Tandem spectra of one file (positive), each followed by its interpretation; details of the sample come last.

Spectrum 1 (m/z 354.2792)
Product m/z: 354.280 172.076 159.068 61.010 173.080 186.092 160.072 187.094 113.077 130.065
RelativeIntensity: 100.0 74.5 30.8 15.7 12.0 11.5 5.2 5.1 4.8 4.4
label: [C24H36NO+ precursor] [C11H10NO+ loss of C13H26] [C10H9NO+•] - - [C12H12NO+ loss of C12H24] - - - [C9H8N+]
Result: Ion C24H36NO+, likely [M+H]+ of C24H35NO; structure open. Class: Quinolines and derivatives. Confidence 0.96. It comes off at 19.0 min.
Ranked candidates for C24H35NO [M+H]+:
0.14 CCCCCCCCC=CCCCCCc1cc(=O)c2ccccc2[nH]1 (in silico)
0.86 none of these

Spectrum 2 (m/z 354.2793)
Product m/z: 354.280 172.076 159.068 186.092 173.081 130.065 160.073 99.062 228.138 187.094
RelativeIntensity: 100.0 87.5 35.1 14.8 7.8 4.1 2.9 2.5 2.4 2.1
label: [C24H36NO+ precursor] [C11H10NO+ loss of C13H26] [C10H9NO+•] [C12H12NO+ loss of C12H24] - [C9H8N+] - - - -
Result: Ion C24H36NO+, likely [M+H]+ of C24H35NO; structure open. Confidence 0.98. It comes off at 19.0 min.
Ranked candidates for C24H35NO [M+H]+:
0.12 CCCCCCCCC=CCCCCCc1cc(=O)c2ccccc2[nH]1 (in silico)
0.88 none of these

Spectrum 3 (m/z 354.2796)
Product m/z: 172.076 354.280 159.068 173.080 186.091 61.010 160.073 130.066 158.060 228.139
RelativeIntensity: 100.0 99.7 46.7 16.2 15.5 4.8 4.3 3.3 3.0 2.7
label: [C11H10NO+ loss of C13H26] [C24H36NO+ precursor] [C10H9NO+•] - [C12H12NO+ loss of C12H24] - - - - -
Result: Ion C24H36NO+, likely [M+H]+ of C24H35NO; structure open. Confidence 0.99. It comes off at 19.1 min.
Ranked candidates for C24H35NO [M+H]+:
0.12 CCCCCCCCC=CCCCCCc1cc(=O)c2ccccc2[nH]1 (in silico)
0.88 none of these

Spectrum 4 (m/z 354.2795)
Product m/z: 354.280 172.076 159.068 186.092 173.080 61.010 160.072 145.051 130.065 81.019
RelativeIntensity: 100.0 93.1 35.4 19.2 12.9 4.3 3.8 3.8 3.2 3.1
label: [C24H36NO+ precursor] [C11H10NO+ loss of C13H26] [C10H9NO+•] [C12H12NO+ loss of C12H24] - - - - - -
Result: Ion C24H36NO+, likely [M+H]+ of C24H35NO; structure open. Confidence 0.97. It comes off at 19.1 min.
Ranked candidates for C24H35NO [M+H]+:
0.12 CCCCCCCCC=CCCCCCc1cc(=O)c2ccccc2[nH]1 (in silico)
0.88 none of these

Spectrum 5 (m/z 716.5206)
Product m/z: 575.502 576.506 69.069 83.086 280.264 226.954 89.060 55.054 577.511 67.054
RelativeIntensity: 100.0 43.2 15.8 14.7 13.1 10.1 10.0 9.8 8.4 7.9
label: [C37H67O4+ loss of C2H8NO4P] - - [C6H11+] [C18H34NO+] - - [C4H7+] - [C5H7+]
Result: PE 34:2, C39H74NO8P, [M+H]+; phosphatidylethanolamine by its class-specific fragments. Sum composition; the individual chains are not resolved. It comes off at 19.1 min.

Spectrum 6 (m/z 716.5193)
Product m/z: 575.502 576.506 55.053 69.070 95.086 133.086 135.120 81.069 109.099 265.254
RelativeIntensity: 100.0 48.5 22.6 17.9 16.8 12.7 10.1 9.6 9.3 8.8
label: [C37H67O4+ loss of C2H8NO4P] - [C4H7+] [C5H9+] [C7H11+] - - - - -
Result: Lipid: PE 34:2 (C39H74NO8P, [M+H]+). Sum composition; the individual chains are not resolved. It comes off at 19.1 min.

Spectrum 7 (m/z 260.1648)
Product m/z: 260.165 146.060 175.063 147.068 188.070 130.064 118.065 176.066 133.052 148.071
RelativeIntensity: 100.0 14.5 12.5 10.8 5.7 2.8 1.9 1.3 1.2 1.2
label: [C16H22NO2+ precursor] [C9H8NO+ loss of C7H14O] [C10H9NO2+•] [C9H9NO+•] [C11H10NO2+ (piece *CCc1[nH]c2ccccc2c(=O)c1O)] [C9H8N+ loss of C7H14O2] [C8H8N+ loss of C8H14O2] - - -
Result: 2-heptyl-3-hydroxy-4(1H)-Quinolone, C16H21NO2, [M+H]+, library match (level 2). SMILES CCCCCCCc1[nH]c2ccccc2c(=O)c1O Stereochemistry is not determined. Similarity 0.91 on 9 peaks. It comes off at 19.1 min.

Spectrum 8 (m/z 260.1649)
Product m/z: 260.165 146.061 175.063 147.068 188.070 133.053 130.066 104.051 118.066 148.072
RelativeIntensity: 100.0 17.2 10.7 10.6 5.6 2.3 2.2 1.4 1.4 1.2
label: [C16H22NO2+ precursor] [C9H8NO+ loss of C7H14O] [C10H9NO2+•] [C9H9NO+•] [C11H10NO2+ (piece *CCc1[nH]c2ccccc2c(=O)c1O)] [C8H7NO+•] - - [C8H8N+ loss of C8H14O2] -
Result: [M+H]+ of 2-heptyl-3-hydroxy-4(1H)-Quinolone (C16H21NO2); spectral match. CCCCCCCc1[nH]c2ccccc2c(=O)c1O Isomers are not excluded. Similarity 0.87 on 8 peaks. It comes off at 19.2 min.

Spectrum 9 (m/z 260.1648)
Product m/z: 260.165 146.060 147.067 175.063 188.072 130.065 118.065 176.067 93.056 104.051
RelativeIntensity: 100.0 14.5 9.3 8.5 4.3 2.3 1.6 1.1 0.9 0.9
label: [C16H22NO2+ precursor] [C9H8NO+ loss of C7H14O] [C9H9NO+•] [C10H9NO2+•] - [C9H8N+ loss of C7H14O2] [C8H8N+ loss of C8H14O2] - - -
Result: [M+H]+, C16H21NO2, CCCCCCCc1[nH]c2ccccc2c(=O)c1O, 2-heptyl-3-hydroxy-4(1H)-Quinolone [level 2]. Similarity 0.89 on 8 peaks. It comes off at 19.2 min.

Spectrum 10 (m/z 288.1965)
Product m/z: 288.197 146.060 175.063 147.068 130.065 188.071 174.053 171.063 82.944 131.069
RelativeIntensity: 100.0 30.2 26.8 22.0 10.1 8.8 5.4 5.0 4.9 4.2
label: [C18H26NO2+ precursor] [C9H8NO+ loss of C9H18O] [C10H9NO2+•] [C9H9NO+•] [C9H8N+ loss of C9H18O2] [C11H10NO2+ loss of C7H16] - - - -
Result: Ion formula C18H26NO2+; adduct and structure open. Class: Quinolines and derivatives. Confidence 1.00. It comes off at 19.2 min.

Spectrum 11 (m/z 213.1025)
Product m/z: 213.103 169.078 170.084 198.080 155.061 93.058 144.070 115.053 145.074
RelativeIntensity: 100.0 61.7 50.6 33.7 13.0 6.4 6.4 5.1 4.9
label: [C13H13N2O+ precursor] - [C11H10N2+•] - [C10H7N2+ loss of C3H6O] [C6H7N+•] - - -
Result: [M+H]+ of Harmine (C13H12N2O); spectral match. c1cc2c(cc1OC)[nH]c1c(C)nccc12. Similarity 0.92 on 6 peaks. It comes off at 19.2 min.

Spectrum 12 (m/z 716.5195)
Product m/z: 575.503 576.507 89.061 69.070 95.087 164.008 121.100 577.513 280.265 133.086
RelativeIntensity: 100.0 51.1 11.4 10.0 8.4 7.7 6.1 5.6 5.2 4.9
label: [C37H67O4+ loss of C2H8NO4P] - - [C5H9+] - - - - [C18H34NO+] -
Result: Level 3: PE 34:2 | C39H74NO8P | [M+H]+. Only the total of carbons and double bonds is known. It comes off at 19.3 min.

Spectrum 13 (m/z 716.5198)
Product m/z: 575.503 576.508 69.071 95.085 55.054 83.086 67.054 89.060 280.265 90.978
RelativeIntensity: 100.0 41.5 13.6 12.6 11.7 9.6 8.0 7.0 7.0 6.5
label: [C37H67O4+ loss of C2H8NO4P] - [C5H9+] [C7H11+] [C4H7+] [C6H11+] [C5H7+] - - -
Result: Fragments are those of a phosphatidylethanolamine. Mass fits PE 34:2, C39H74NO8P, as [M+H]+. Sum composition; the individual chains are not resolved. It comes off at 19.3 min.

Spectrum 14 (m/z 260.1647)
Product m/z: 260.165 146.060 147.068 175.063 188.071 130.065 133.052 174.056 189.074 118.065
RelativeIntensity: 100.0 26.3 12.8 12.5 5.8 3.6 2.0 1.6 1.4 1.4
label: [C16H22NO2+ precursor] [C9H8NO+ loss of C7H14O] [C9H9NO+•] [C10H9NO2+•] [C11H10NO2+ (piece *CCc1[nH]c2ccccc2c(=O)c1O)] [C9H8N+ loss of C7H14O2] - - - [C8H8N+ loss of C8H14O2]
Result: [M+H]+, C16H21NO2, CCCCCCCc1[nH]c2ccccc2c(=O)c1O, 2-heptyl-3-hydroxy-4(1H)-Quinolone [level 2]. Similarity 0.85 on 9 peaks. It comes off at 19.4 min.

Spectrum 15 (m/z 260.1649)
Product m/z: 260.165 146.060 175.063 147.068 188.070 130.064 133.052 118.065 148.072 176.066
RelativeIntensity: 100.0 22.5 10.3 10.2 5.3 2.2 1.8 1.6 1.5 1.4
label: [C16H22NO2+ precursor] [C9H8NO+ loss of C7H14O] [C10H9NO2+•] [C9H9NO+•] [C11H10NO2+ (piece *CCc1[nH]c2ccccc2c(=O)c1O)] [C9H8N+ loss of C7H14O2] - [C8H8N+ loss of C8H14O2] - -
Result: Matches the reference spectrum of 2-heptyl-3-hydroxy-4(1H)-Quinolone. Formula C16H21NO2, ion [M+H]+, structure c12ccccc1c(=O)c(O)c(CCCCCCC)[nH]2. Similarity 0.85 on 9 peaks. It comes off at 19.4 min.

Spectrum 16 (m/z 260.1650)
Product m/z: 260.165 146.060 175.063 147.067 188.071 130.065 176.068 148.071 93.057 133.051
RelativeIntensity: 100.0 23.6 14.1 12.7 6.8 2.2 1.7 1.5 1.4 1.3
label: [C16H22NO2+ precursor] [C9H8NO+ loss of C7H14O] [C10H9NO2+•] [C9H9NO+•] [C11H10NO2+ (piece *CCc1[nH]c2ccccc2c(=O)c1O)] [C9H8N+ loss of C7H14O2] - - - -
Result: 2-heptyl-3-hydroxy-4(1H)-Quinolone, C16H21NO2, [M+H]+, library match (level 2). SMILES CCCCCCCc1[nH]c2ccccc2c(=O)c1O Regioisomers cannot be ruled out by MS2. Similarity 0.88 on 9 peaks. It comes off at 19.4 min.

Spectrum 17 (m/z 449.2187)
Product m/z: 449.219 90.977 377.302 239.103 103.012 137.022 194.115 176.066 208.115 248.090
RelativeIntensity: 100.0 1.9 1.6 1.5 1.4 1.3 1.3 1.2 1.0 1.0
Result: Unassigned. It comes off at 19.4 min.

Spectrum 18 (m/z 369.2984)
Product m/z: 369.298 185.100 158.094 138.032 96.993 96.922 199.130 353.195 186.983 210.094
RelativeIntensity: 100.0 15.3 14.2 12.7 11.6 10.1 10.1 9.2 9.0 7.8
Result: Not annotated. It comes off at 19.4 min.

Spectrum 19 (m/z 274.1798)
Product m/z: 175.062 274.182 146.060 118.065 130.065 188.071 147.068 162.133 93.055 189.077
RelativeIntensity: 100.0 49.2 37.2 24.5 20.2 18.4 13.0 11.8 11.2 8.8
label: [C10H9NO2+•] [C17H24NO2+ precursor] [C9H8NO+ loss of C8H16O] [C8H8N+ loss of C9H16O2] [C9H8N+ loss of C8H16O2] [C11H10NO2+ loss of C6H14] [C9H9NO+•] - - -
Result: Ion C17H24NO2+, likely [M+H]+ of C17H23NO2; structure open. Class: Quinolines and derivatives. Confidence 0.93. It comes off at 19.5 min.
Ranked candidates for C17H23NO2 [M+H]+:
0.10 3-hydroxy-2-octyl-1H-quinolin-4-one, CCCCCCCCc1nc2ccccc2c(O)c1O (in silico)
0.03 CCCCCCCc1[nH]c2ccccc2c(=O)c1OC (in silico)
0.87 none of these

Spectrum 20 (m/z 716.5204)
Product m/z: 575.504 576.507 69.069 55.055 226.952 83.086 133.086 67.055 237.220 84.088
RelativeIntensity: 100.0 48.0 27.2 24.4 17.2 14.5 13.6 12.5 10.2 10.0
label: [C37H67O4+ loss of C2H8NO4P] - [C5H9+] [C4H7+] - [C6H11+] - [C5H7+] - -
Result: Lipid: PE 34:2 (C39H74NO8P, [M+H]+). It comes off at 19.5 min.

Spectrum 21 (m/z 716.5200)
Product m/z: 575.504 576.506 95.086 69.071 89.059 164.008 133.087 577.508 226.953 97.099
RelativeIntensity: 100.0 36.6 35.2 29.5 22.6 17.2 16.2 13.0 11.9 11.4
label: [C37H67O4+ loss of C2H8NO4P] - [C7H11+] [C5H9+] - - - - - -
Result: Level 3: PE 34:2 | C39H74NO8P | [M+H]+. Sum composition; the individual chains are not resolved. It comes off at 19.5 min.

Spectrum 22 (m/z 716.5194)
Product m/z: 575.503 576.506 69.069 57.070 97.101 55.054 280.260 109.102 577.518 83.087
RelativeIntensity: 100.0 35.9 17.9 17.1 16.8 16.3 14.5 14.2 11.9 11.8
label: [C37H67O4+ loss of C2H8NO4P] - [C5H9+] [C4H9+] [C7H13+] [C4H7+] - [C8H13+] [C37H69O4+ loss of C2H6NO4P] -
Result: [M+H]+ of PE 34:2, C39H74NO8P (rule-based lipid annotation). Only the total of carbons and double bonds is known. It comes off at 19.6 min.

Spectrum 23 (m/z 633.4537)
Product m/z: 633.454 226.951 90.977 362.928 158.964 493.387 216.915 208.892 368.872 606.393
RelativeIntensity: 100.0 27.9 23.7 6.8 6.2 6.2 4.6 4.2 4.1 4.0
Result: Not annotated. It comes off at 19.6 min.

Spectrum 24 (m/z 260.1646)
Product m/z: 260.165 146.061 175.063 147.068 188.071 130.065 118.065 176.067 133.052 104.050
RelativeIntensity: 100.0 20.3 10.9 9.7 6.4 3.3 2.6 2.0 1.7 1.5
label: [C16H22NO2+ precursor] [C9H8NO+ loss of C7H14O] [C10H9NO2+•] [C9H9NO+•] [C11H10NO2+ loss of C5H12] [C9H8N+ loss of C7H14O2] [C8H8N+ loss of C8H14O2] - - [C7H6N+ loss of C9H16O2]
Result: [M+H]+ of C16H21NO2. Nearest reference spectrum 2-heptyl-3-hydroxy-4(1H)-Quinolone, CCCCCCCc1[nH]c2ccccc2c(=O)c1O; the fit is partial, so an isomer is as likely. It comes off at 19.6 min.

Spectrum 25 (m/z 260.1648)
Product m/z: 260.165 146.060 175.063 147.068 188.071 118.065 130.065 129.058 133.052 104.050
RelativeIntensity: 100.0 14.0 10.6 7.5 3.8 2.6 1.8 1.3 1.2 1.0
label: [C16H22NO2+ precursor] [C9H8NO+ loss of C7H14O] [C10H9NO2+•] [C9H9NO+•] [C11H10NO2+ (piece *CCc1[nH]c2ccccc2c(=O)c1O)] [C8H8N+ loss of C8H14O2] [C9H8N+ loss of C7H14O2] - - [C7H6N+ loss of C9H16O2]
Result: Level 2: 2-heptyl-3-hydroxy-4(1H)-Quinolone | C16H21NO2 | [M+H]+ | CCCCCCCc1[nH]c2ccccc2c(=O)c1O. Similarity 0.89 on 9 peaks. It comes off at 19.6 min.

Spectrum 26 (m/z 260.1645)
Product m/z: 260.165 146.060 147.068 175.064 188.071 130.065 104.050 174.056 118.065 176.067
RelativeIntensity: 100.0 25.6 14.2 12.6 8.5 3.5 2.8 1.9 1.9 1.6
label: [C16H22NO2+ precursor] [C9H8NO+ loss of C7H14O] [C9H9NO+•] [C10H9NO2+•] [C11H10NO2+ (piece *CCc1[nH]c2ccccc2c(=O)c1O)] [C9H8N+ loss of C7H14O2] [C7H6N+ loss of C9H16O2] - [C8H8N+ loss of C8H14O2] -
Result: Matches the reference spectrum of 2-heptyl-3-hydroxy-4(1H)-Quinolone. Formula C16H21NO2, ion [M+H]+, structure CCCCCCCc1[nH]c2ccccc2c(=O)c1O. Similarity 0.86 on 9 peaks. It comes off at 19.6 min.

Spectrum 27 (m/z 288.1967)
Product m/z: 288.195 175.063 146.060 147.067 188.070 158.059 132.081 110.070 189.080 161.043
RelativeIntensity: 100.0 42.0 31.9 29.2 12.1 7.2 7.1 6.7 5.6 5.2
label: [C18H26NO2+ precursor] [C10H9NO2+•] [C9H8NO+ loss of C9H18O] [C9H9NO+•] - [C10H8NO+ loss of C8H18O] [C9H10N+ loss of C9H16O2] - - -
Result: Ion formula C18H26NO2+; adduct and structure open. Confidence 1.00. It comes off at 19.6 min.

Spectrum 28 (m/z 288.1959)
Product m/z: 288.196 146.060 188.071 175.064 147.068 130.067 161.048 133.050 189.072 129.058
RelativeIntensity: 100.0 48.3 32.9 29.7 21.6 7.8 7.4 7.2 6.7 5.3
label: [C18H26NO2+ precursor] [C9H8NO+ loss of C9H18O] [C11H10NO2+ loss of C7H16] [C10H9NO2+•] [C9H9NO+•] - [C9H7NO2+•] - - [C9H7N+•]
Result: Ion formula C18H26NO2+; adduct and structure open. Class: Quinolines and derivatives. Confidence 1.00. It comes off at 19.6 min.

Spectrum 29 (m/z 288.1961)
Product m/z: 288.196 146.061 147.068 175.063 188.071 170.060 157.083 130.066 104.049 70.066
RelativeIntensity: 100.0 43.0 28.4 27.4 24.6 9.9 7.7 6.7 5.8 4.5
label: [C18H26NO2+ precursor] [C9H8NO+ loss of C9H18O] [C9H9NO+•] [C10H9NO2+•] [C11H10NO2+ loss of C7H16] - - [C9H8N+ loss of C9H18O2] [C7H6N+ loss of C11H20O2] [C4H8N+]
Result: Ion formula C18H26NO2+; adduct and structure open. Confidence 1.00. It comes off at 19.6 min.

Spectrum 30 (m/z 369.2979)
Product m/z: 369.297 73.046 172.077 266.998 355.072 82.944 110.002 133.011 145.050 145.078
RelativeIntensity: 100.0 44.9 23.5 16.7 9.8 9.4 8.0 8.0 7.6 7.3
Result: Unknown. It comes off at 19.6 min.

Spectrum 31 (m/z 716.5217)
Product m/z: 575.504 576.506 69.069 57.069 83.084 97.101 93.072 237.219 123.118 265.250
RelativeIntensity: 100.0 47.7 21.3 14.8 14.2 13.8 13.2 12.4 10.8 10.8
label: [C37H67O4+ loss of C2H8NO4P] - [C5H9+] [C4H9+] - [C7H13+] - - [C9H15+] -
Result: Level 3: PE 34:2 | C39H74NO8P | [M+H]+. Sum composition; the individual chains are not resolved. It comes off at 19.8 min.

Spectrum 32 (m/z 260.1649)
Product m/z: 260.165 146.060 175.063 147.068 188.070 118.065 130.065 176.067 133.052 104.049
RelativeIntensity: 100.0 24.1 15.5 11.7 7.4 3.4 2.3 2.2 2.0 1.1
label: [C16H22NO2+ precursor] [C9H8NO+ loss of C7H14O] [C10H9NO2+•] [C9H9NO+•] [C11H10NO2+ (piece *CCc1[nH]c2ccccc2c(=O)c1O)] [C8H8N+ loss of C8H14O2] [C9H8N+ loss of C7H14O2] - - [C7H6N+ loss of C9H16O2]
Result: Level 2: 2-heptyl-3-hydroxy-4(1H)-Quinolone | C16H21NO2 | [M+H]+ | C(CCCC)CCc1[nH]c2ccccc2c(=O)c1O No standard was run, so an isomer is possible. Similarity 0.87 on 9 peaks. It comes off at 19.8 min.

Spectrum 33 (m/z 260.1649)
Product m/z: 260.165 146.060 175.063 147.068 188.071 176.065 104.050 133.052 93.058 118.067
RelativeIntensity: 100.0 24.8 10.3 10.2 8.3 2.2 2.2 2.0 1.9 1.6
label: [C16H22NO2+ precursor] [C9H8NO+ loss of C7H14O] [C10H9NO2+•] [C9H9NO+•] [C11H10NO2+ (piece *CCc1[nH]c2ccccc2c(=O)c1O)] - [C7H6N+ loss of C9H16O2] - - -
Result: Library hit: 2-heptyl-3-hydroxy-4(1H)-Quinolone; C16H21NO2; [M+H]+; C(CC)CCCCc1[nH]c2ccccc2c(=O)c1O. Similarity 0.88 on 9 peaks. It comes off at 19.8 min.

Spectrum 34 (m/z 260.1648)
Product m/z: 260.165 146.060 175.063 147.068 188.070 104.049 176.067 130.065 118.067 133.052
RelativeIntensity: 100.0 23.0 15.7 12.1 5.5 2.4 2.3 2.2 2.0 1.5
label: [C16H22NO2+ precursor] [C9H8NO+ loss of C7H14O] [C10H9NO2+•] [C9H9NO+•] [C11H10NO2+ (piece *CCc1[nH]c2ccccc2c(=O)c1O)] [C7H6N+ loss of C9H16O2] - [C9H8N+ loss of C7H14O2] - -
Result: Level 2: 2-heptyl-3-hydroxy-4(1H)-Quinolone | C16H21NO2 | [M+H]+ | CCCCCCCc1[nH]c2ccccc2c(=O)c1O Isomers are not excluded. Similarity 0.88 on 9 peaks. It comes off at 19.8 min.

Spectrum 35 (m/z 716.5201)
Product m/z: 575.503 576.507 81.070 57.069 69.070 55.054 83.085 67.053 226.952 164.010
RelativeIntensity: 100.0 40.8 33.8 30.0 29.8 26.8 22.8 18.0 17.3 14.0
label: [C37H67O4+ loss of C2H8NO4P] - [C6H9+] [C4H9+] [C5H9+] [C4H7+] [C6H11+] - - [C4H7NO4P+]
Result: phosphatidylethanolamine; PE 34:2; C39H74NO8P; [M+H]+. It comes off at 19.8 min.

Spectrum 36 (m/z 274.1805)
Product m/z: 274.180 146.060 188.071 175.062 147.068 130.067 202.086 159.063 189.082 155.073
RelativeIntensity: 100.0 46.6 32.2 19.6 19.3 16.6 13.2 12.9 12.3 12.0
label: [C17H24NO2+ precursor] [C9H8NO+ loss of C8H16O] [C11H10NO2+ loss of C6H14] [C10H9NO2+•] [C9H9NO+•] - [C12H12NO2+ loss of C5H12] - - [C11H9N+•]
Result: Ion C17H24NO2+, likely [M+H]+ of C17H23NO2; structure open. Confidence 0.96. It comes off at 19.8 min.
Ranked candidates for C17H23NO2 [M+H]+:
0.09 3-hydroxy-2-octyl-1H-quinolin-4-one, CCCCCCCCc1nc2ccccc2c(O)c1O (in silico)
0.05 2-n-octyl-4-hydroxyquinoline N-oxide, CCCCCCCCc1cc(O)c2ccccc2[n+]1[O-]
0.05 2-heptyl-1-methoxy-4(1H)-quinolinone, CCCCCCCc1cc(=O)c2ccccc2n1OC
0.81 none of these

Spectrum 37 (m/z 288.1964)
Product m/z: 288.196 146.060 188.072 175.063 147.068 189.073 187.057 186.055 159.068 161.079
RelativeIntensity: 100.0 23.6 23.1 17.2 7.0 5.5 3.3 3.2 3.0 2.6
label: [C18H26NO2+ precursor] [C9H8NO+ loss of C9H18O] [C11H10NO2+ loss of C7H16] [C10H9NO2+•] [C9H9NO+•] - - - [C10H9NO+•] -
Result: Ion formula C18H26NO2+; adduct and structure open. Confidence 1.00. It comes off at 19.8 min.

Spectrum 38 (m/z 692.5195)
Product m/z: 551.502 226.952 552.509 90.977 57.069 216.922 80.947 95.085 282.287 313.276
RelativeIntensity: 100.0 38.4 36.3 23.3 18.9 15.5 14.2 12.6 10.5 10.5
label: [C35H67O4+ loss of C2H8NO4P] - - - [C4H9+] - - [C7H11+] - [C22H35N+•]
Result: phosphatidylethanolamine; PE 32:0; C37H74NO8P; [M+H]+. Sum composition; the individual chains are not resolved. It comes off at 19.9 min.

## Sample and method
Sample origin: Pseudomonas aeruginosa
Mass spectrometer: timsTOF Pro
Preparation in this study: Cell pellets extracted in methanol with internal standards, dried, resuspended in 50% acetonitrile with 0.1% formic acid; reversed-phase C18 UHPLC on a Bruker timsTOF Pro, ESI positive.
Extract: methanol
Method: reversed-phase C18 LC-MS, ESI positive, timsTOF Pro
Strain: isolate F2030
Material: bacterial cell pellet
Time: grown to OD600 about 2
Medium: LB medium
Study: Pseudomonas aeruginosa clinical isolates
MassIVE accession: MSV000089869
